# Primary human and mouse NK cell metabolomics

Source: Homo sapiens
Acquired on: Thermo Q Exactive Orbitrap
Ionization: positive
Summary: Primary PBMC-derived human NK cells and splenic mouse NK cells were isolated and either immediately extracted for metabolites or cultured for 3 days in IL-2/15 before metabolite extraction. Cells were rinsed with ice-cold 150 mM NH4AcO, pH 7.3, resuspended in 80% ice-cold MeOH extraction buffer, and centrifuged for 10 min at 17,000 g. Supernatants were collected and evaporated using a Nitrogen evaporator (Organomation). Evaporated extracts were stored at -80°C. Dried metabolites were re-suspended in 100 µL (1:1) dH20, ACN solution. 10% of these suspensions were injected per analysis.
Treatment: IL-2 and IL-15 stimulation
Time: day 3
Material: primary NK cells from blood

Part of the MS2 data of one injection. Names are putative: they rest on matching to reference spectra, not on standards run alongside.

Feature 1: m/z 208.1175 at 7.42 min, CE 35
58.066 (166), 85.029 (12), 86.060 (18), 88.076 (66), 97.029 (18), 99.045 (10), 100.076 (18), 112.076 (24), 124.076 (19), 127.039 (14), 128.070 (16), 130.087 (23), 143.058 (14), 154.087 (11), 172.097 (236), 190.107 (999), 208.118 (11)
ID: C8H18NO5+; most likely C8H17NO5 as [M+H]+. No structure assigned. Likely class: Organooxygen compounds.

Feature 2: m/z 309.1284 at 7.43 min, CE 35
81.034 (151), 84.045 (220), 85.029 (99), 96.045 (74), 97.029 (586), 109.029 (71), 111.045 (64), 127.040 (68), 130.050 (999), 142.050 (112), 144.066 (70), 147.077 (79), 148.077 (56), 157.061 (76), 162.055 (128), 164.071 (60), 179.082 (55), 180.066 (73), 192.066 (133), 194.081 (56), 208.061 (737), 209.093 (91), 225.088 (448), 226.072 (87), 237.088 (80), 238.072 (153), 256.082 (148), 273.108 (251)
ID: C11H21N2O8+; most likely C11H20N2O8 as [M+H]+. No structure assigned. Likely class: Carboxylic acids and derivatives.
Chance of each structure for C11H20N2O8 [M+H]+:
- NC(=O)CCC(NCC(=O)C(O)C(O)C(O)CO)C(=O)O 45%
- NC(=O)CCC(NC(C=O)C(O)C(O)C(O)CO)C(=O)O (in silico) 3%
- other 52%

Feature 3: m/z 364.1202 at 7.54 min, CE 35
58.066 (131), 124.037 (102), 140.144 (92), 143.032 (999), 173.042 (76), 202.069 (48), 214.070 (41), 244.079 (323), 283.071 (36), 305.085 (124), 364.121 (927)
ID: C12H23NNaO10+; most likely C12H23NO10 as [M+Na]+. No structure assigned.

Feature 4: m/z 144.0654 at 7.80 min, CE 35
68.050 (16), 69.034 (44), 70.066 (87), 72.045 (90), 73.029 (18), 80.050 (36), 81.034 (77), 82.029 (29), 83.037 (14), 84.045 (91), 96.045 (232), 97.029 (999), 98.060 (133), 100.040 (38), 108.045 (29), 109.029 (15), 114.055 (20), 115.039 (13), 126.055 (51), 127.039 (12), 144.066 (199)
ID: Ion formula C6H10NO3+; adduct and structure open.

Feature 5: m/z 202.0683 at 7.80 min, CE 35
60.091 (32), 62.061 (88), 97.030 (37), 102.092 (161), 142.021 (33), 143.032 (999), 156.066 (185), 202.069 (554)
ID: C6H13NNaO5+; most likely C6H13NO5 as [M+Na]+. No structure assigned. Likely class: Organooxygen compounds.
Chance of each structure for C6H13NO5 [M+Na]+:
- Glucosamine, NC1C(O)OC(CO)C(O)C1O 15%
- 2-amino-6-(hydroxymethyl)oxane-3,4,5-triol, NC1OC(CO)C(O)C(O)C1O 4%
- 2-amino-3,4,5,6-tetrahydroxyhexanal, NC(C=O)C(O)C(O)C(O)CO 3%
- other 78%

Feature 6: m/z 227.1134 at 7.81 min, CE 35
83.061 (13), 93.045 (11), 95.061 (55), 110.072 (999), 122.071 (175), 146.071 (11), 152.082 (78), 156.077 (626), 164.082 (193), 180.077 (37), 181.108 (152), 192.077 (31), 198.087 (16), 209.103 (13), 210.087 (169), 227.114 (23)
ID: Neutral formula C9H14N4O3 ([M+H]+); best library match Carnosine, SMILES NCCC(=O)NC(Cc1cnc[nH]1)C(=O)O.

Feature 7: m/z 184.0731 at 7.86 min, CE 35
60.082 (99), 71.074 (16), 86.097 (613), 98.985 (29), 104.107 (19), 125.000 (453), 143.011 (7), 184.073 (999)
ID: Ion formula C5H15NO4P+; adduct and structure open.

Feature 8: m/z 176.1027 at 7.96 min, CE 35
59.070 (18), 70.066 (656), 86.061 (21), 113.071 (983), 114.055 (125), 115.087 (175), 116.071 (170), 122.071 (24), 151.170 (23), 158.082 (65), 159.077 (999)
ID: [M+H]+, C6H13N3O3, N=C(O)NCCCC(N)C(=O)O, Citrulline [level 2]. (Organic acids and derivatives > Carboxylic acids and derivatives)

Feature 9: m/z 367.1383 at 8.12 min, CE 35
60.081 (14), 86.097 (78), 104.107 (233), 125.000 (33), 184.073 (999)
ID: Ion formula C10H29N2O8P2+; adduct and structure open. Another ion of the same compound would help confirm this.

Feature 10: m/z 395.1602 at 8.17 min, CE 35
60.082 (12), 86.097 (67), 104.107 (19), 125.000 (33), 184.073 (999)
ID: Unknown.

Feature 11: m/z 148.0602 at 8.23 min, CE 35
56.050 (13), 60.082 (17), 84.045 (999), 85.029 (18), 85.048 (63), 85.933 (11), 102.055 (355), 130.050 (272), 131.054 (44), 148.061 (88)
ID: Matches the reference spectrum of glutamic acid. Formula C5H9NO4, ion [M+H]+, structure C(=O)(O)C(N)CCC(=O)O. Class: Carboxylic acids and derivatives.

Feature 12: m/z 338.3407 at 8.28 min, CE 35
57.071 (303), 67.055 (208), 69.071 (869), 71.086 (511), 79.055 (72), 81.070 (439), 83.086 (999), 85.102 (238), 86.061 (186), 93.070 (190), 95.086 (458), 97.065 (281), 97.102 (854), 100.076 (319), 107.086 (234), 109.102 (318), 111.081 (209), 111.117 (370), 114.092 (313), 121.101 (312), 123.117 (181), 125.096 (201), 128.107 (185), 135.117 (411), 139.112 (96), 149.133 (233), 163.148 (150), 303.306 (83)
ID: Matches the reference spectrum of FA 22:1 amide: C22H43NO, ion [M+H]+. Belongs to fatty acid amide.
